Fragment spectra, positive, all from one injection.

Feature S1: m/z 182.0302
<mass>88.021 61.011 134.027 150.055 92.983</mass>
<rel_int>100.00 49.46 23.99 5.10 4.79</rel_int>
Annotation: C5H12NO2S2+; most likely C5H11NO2S2 as [M+H]+. No structure assigned. Likely class: Carboxylic acids and derivatives. Eluted at 1.1 min.
Chance of each structure for C5H11NO2S2 [M+H]+: CSCSCC(N)C(=O)O (0.33) | CSCNC(CS)C(=O)O (in silico) (0.14) | none of these (0.53)
Annotated peaks: 134.027: C4H8NO2S+ (CH4S lost) | 92.983: C2H5S2+ (C3H7NO2 lost) | 88.021: C3H6NS+ (C2H6O2S lost) | 61.011: C2H5S+

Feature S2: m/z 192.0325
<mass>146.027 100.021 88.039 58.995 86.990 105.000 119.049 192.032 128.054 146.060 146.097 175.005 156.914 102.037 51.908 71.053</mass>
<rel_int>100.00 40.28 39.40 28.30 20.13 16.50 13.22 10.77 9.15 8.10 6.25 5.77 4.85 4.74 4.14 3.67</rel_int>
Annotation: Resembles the [M+H]+ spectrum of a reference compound (O=C(O)CC(NCCS)C(=O)O, m/z 194.0482); the precursor differs by -H2. So [M+H]+ of C6H9NO4S. Likely change: two fewer hydrogens (one more ring or double bond). The formula is firmer than the structure. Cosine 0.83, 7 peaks. Eluted at 1.3 min.
Annotated peaks: 192.032: precursor | 146.027: C5H8NO2S+ (CH2O2 lost) | 105.000: C3H5O2S+ (C3H5NO2 lost) | 102.037: C4H8NS+ (C2H2O4 lost) | 100.021: C4H6NS+ (C2H4O4 lost) | 88.039: C3H6NO2+ | 86.990: C3H3OS+ | 58.995: C2H3S+

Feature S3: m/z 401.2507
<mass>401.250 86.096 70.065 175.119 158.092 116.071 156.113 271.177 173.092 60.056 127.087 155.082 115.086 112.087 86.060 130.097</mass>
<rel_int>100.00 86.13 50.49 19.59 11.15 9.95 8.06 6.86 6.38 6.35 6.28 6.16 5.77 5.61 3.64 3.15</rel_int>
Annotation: Tentative composition C17H33N6O5+. Eluted at 3.3 min.
Annotated peaks: 401.250: precursor | 271.177: C12H23N4O3+ | 175.119: C6H15N4O2+ | 173.092: C7H13N2O3+ | 158.092: C6H12N3O2+ | 156.113: C7H14N3O+ | 155.082: C7H11N2O2+ | 127.087: C6H11N2O+ | 116.071: C5H10NO2+ | 115.086: C5H11N2O+ | 112.087: C5H10N3+ | 86.096: C5H12N+ | 86.060: C4H8NO+ | 70.065: C4H8N+

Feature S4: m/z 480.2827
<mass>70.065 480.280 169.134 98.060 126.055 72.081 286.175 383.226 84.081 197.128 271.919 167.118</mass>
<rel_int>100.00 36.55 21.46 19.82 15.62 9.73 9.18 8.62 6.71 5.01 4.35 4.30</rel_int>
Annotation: C23H38N5O6+; most likely C23H37N5O6 as [M+H]+. No structure assigned. Eluted at 3.4 min.
Chance of each structure for C23H37N5O6 [M+H]+: CC(NC(=O)C(NC(=O)C1CCCN1C(=O)C1CCCN1C(=O)C1CCCN1)C(C)C)C(=O)O (in silico) (0.16) | none of these (0.84)
Annotated peaks: 480.280: precursor | 286.175: C13H24N3O4+ | 197.128: C10H17N2O2+ | 169.134: C9H17N2O+ | 167.118: C9H15N2O+ | 126.055: C6H8NO2+ | 98.060: C5H8NO+ | 84.081: C5H10N+ | 72.081: C4H10N+ | 70.065: C4H8N+

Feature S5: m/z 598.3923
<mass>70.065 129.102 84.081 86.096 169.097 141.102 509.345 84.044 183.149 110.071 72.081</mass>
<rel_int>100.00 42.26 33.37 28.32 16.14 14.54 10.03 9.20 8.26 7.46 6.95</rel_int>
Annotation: C28H52N7O7+; most likely C28H51N7O7 as [M+H]+. No structure assigned. Eluted at 3.6 min.
Annotated peaks: 509.345: C25H45N6O5+ (C3H7NO2 lost) | 183.149: C10H19N2O+ | 169.097: C8H13N2O2+ | 141.102: C7H13N2O+ | 129.102: C6H13N2O+ | 110.071: C5H8N3+ | 86.096: C5H12N+ | 84.081: C5H10N+ | 84.044: C4H6NO+ | 72.081: C4H10N+ | 70.065: C4H8N+

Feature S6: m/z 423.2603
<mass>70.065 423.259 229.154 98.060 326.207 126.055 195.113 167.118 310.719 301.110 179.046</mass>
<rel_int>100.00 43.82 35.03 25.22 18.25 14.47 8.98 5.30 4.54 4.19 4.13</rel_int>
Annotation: C21H35N4O5+; most likely C21H34N4O5 as [M+H]+. No structure assigned. Eluted at 3.8 min.
Chance of each structure for C21H34N4O5 [M+H]+: CC(C)CC(NC(=O)C1CCCN1C(=O)C1CCCN1C(=O)C1CCCN1)C(=O)O (in silico) (0.09) | CCC(C)C(NC(=O)C1CCCN1C(=O)C1CCCN1C(=O)C1CCCN1)C(=O)O (in silico) (0.09) | none of these (0.82)
Annotated peaks: 423.259: precursor | 326.207: C16H28N3O4+ (C5H7NO lost) | 229.154: C11H21N2O3+ | 195.113: C10H15N2O2+ | 167.118: C9H15N2O+ | 126.055: C6H8NO2+ | 98.060: C5H8NO+ | 70.065: C4H8N+

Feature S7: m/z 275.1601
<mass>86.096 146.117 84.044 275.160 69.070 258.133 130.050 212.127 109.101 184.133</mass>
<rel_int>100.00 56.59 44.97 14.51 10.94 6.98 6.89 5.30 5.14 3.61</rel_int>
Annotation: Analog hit: gamma-Glutamylleucine | CC(C)CC(N=C(O)CCC(N)C(=O)O)C(=O)O | [M+H]+ | delta +14.0157 | +CH2. Formula C12H22N2O5, [M+H]+. Reads as one more CH2 (methylated form or homolog). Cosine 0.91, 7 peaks. Eluted at 3.9 min.
Annotated peaks: 275.160: precursor | 258.133: C12H20NO5+ (NH3 lost) | 184.133: C10H18NO2+ (C2H5NO3 lost) | 146.117: C7H16NO2+ | 130.050: C5H8NO3+ | 86.096: C5H12N+ | 84.044: C4H6NO+

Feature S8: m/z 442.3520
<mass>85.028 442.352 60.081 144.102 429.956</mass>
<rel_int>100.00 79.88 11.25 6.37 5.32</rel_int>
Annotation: Ion formula C25H48NO5+; adduct and structure open. Eluted at 6.9 min.
Annotated peaks: 442.352: precursor | 144.102: C7H14NO2+ | 85.028: C4H5O2+ | 60.081: C3H10N+

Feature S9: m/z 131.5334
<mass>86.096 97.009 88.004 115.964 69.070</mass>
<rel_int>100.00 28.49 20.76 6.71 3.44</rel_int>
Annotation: No annotation. Eluted at 7.1 min.

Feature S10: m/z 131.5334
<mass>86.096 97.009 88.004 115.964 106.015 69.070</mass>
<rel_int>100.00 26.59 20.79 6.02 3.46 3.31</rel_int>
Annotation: No confident match or formula. Eluted at 7.3 min.

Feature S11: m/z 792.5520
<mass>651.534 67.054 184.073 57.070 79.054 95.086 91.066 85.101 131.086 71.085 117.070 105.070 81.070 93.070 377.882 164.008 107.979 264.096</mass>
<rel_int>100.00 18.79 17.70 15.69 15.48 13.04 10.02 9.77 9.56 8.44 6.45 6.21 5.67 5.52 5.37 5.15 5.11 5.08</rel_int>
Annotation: Ion formula C45H79NO8P+; adduct and structure open. Likely class: Glycerophospholipids. Eluted at 8.7 min.
Annotated peaks: 651.534: C43H71O4+ | 184.073: C5H15NO4P+ | 131.086: C10H11+ | 117.070: C9H9+ | 105.070: C8H9+ | 95.086: C7H11+ | 93.070: C7H9+ | 85.101: C6H13+ | 81.070: C6H9+ | 79.054: C6H7+ | 71.085: C5H11+ | 67.054: C5H7+ | 57.070: C4H9+

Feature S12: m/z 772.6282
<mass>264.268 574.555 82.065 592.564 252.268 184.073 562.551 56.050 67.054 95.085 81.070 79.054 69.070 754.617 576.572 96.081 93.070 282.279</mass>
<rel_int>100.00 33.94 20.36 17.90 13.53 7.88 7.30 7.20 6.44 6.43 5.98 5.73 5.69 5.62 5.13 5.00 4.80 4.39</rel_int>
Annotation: C44H86NO9+; most likely C44H85NO9 as [M+H]+. No structure assigned. Eluted at 9.2 min.
Annotated peaks: 754.617: C44H84NO8+ (H2O lost) | 592.564: C38H74NO3+ | 576.572: C38H74NO2+ | 574.555: C38H72NO2+ | 282.279: C18H36NO+ | 264.268: C18H34N+ | 252.268: C17H34N+ | 96.081: C6H10N+ | 95.085: C7H11+ | 93.070: C7H9+ | 82.065: C5H8N+ | 81.070: C6H9+ | 79.054: C6H7+ | 69.070: C5H9+ | 67.054: C5H7+ | 56.050: C3H6N+

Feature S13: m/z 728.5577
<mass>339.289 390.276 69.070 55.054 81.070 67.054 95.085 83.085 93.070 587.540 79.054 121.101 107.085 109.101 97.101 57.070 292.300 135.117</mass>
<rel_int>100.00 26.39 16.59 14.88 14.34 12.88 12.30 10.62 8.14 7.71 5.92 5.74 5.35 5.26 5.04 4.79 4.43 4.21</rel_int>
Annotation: C41H79NO7P+; most likely C41H78NO7P as [M+H]+. No structure assigned. Eluted at 9.3 min.
Annotated peaks: 587.540: C39H71O3+ | 390.276: C20H41NO4P+ | 339.289: C21H39O3+ | 292.300: C20H38N+ | 135.117: C10H15+ | 121.101: C9H13+ | 109.101: C8H13+ | 107.085: C8H11+ | 97.101: C7H13+ | 95.085: C7H11+ | 93.070: C7H9+ | 83.085: C6H11+ | 81.070: C6H9+ | 79.054: C6H7+ | 69.070: C5H9+ | 67.054: C5H7+ | 57.070: C4H9+ | 55.054: C4H7+

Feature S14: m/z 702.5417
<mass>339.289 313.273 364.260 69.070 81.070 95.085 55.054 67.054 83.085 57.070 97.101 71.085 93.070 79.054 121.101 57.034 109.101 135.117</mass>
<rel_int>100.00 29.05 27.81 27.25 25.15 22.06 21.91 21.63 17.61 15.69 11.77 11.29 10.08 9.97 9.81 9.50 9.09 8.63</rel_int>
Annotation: Lipid PE O-34:2 (C39H76NO7P, [M+H]+); chains and positions are not fixed. Eluted at 9.3 min.
Annotated peaks: 364.260: C18H39NO4P+ | 339.289: C21H39O3+ | 313.273: C19H37O3+ | 135.117: C10H15+ | 121.101: C9H13+ | 109.101: C8H13+ | 97.101: C7H13+ | 95.085: C7H11+ | 93.070: C7H9+ | 83.085: C6H11+ | 81.070: C6H9+ | 79.054: C6H7+ | 71.085: C5H11+ | 69.070: C5H9+ | 67.054: C5H7+ | 57.070: C4H9+ | 57.034: C3H5O+ | 55.054: C4H7+

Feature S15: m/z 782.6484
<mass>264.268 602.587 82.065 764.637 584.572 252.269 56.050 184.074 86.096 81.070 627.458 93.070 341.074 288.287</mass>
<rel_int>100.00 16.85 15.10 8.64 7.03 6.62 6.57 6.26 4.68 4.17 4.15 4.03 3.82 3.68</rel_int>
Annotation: [M+H]+ of HexCer 18:1;O2/22:1, C46H87NO8 (rule-based lipid annotation). Eluted at 9.5 min.
Annotated peaks: 764.637: C46H86NO7+ (H2O lost) | 602.587: C40H76NO2+ | 264.268: C18H34N+ | 252.269: C17H34N+ | 93.070: C7H9+ | 82.065: C5H8N+ | 81.070: C6H9+ | 56.050: C3H6N+

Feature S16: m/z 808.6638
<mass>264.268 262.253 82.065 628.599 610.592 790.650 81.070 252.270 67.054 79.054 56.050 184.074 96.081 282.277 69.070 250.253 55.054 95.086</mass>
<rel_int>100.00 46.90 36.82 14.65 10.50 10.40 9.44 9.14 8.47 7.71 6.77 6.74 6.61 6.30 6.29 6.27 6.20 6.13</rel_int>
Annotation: Lipid: HexCer 42:3;O2 (C48H89NO8, [M+H]+). Eluted at 9.6 min.
Annotated peaks: 610.592: C42H76NO+ | 264.268: C18H34N+ | 262.253: C18H32N+ | 250.253: C17H32N+ | 96.081: C6H10N+ | 95.086: C7H11+ | 82.065: C5H8N+ | 81.070: C6H9+ | 79.054: C6H7+ | 69.070: C5H9+ | 67.054: C5H7+ | 56.050: C3H6N+ | 55.054: C4H7+

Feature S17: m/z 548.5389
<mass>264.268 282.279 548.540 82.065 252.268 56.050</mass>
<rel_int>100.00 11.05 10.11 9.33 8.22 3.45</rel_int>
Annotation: Ion formula C36H70NO2+; adduct and structure open. Eluted at 10.0 min.
Annotated peaks: 548.540: precursor | 282.279: C18H36NO+ | 264.268: C18H34N+ | 252.268: C17H34N+ | 82.065: C5H8N+

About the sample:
Source: Mus musculus
Acquired on: Q Exactive
Preparation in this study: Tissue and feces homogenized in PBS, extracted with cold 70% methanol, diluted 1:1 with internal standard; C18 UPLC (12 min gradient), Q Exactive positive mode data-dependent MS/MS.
Genotype: wild type
Extract: 70% methanol
Material: kidney
Project: BAAT knockout mouse metabolome
